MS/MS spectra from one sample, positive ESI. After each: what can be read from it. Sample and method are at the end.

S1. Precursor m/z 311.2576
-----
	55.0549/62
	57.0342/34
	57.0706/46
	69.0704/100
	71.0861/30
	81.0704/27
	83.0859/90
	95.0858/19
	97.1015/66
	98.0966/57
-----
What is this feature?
Fragments: 97.1015 C7H13+, 83.0859 C6H11+, 69.0704 C5H9+, 55.0549 C4H7+. [M+H-H2O]+ of MG 16:1, C19H36O4; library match, given at the level the spectrum supports. It comes off at 7.2 min.

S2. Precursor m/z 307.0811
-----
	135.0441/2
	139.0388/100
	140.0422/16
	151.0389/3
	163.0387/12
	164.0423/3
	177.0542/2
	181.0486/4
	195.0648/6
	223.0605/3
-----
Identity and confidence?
Fragments: 195.0648 C10H11O4+, 163.0387 C9H7O3+, 151.0389 C8H7O3+, 139.0388 C7H7O3+. [M+H]+, C15H14O7, Oc1cc(O)c2c(c1)OC(c1cc(O)c(O)c(O)c1)C(O)C2, Epigallocatechin [level 2]. It comes off at 1.2 min.

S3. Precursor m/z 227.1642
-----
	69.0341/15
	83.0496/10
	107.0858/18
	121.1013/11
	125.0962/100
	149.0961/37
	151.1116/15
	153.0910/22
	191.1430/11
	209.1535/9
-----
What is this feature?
Fragments: 191.1430 C13H19O+, 153.0910 C9H13O2+, 151.1116 C10H15O+, 149.0961 C10H13O+, 125.0962 C8H13O+, 107.0858 C8H11+. Level 3: C13H22O3 | [M+H]+ | 9-Epiblumenol B or isomer | C(CC(C)O)C1(O)C(C)=CC(=O)CC1(C)C. It comes off at 1.7 min.

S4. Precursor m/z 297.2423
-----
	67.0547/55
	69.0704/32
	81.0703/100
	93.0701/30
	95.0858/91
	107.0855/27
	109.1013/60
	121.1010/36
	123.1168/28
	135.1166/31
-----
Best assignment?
Assigned ions: 109.1013 C8H13+, 95.0858 C7H11+, 93.0701 C7H9+, 81.0703 C6H9+, 69.0704 C5H9+, 67.0547 C5H7+. FA 18:1;O2, C18H34O4, [M+H-H2O]+ (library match). It comes off at 3.5 min.

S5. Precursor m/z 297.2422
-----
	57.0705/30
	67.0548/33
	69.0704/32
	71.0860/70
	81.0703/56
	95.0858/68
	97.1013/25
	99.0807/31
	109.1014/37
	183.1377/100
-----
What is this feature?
Main product ions: 183.1377 C11H19O2+, 95.0858 C7H11+, 71.0860 C5H11+. Level 4: C18H32O3 | [M+H]+. It comes off at 6.3 min.

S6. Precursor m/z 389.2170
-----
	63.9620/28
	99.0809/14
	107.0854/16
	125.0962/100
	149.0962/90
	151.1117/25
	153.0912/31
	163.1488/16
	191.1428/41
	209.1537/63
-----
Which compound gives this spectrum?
Fragments: 149.0962 C10H13O+, 125.0962 C8H13O+. Level 2: icariside B5 | C19H32O8 | [M+H]+ | CC1=CC(=O)CC(C)(C)C1(O)CCC(C)OC1OC(CO)C(O)C(O)C1O A positional isomer or stereoisomer could give the same spectrum. It comes off at 1.7 min.

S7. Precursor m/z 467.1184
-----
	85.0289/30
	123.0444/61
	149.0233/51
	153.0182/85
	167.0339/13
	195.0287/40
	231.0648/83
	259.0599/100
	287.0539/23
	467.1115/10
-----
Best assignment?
Assigned ions: 259.0599 C14H11O5+, 231.0648 C13H11O4+, 153.0182 C7H5O4+, 123.0444 C7H7O2+. Formula C21H22O12, ion [M+H]+. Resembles Taxifolin-3-glucoside (O=C1c2c(O)cc(O)cc2OC(c2ccc(O)c(O)c2)C1OC1OC(CO)C(O)C(O)C1O) but not peak for peak; possibly an isomer. The isomer Taxifolin 7-glucoside (O=C1c2c(O)cc(OC3OC(CO)C(O)C(O)C3O)cc2OC(c2ccc(O)c(O)c2)C1O) fits about as well. It comes off at 1.6 min.

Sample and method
Source: Euphorbiaceae
Acquired on: Q-Exactive Plus
Preparation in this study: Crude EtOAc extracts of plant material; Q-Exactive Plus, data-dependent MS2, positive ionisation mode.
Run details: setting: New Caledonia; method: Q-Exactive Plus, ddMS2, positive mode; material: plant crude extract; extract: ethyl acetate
Dataset: New Caledonian Euphorbiaceae part1
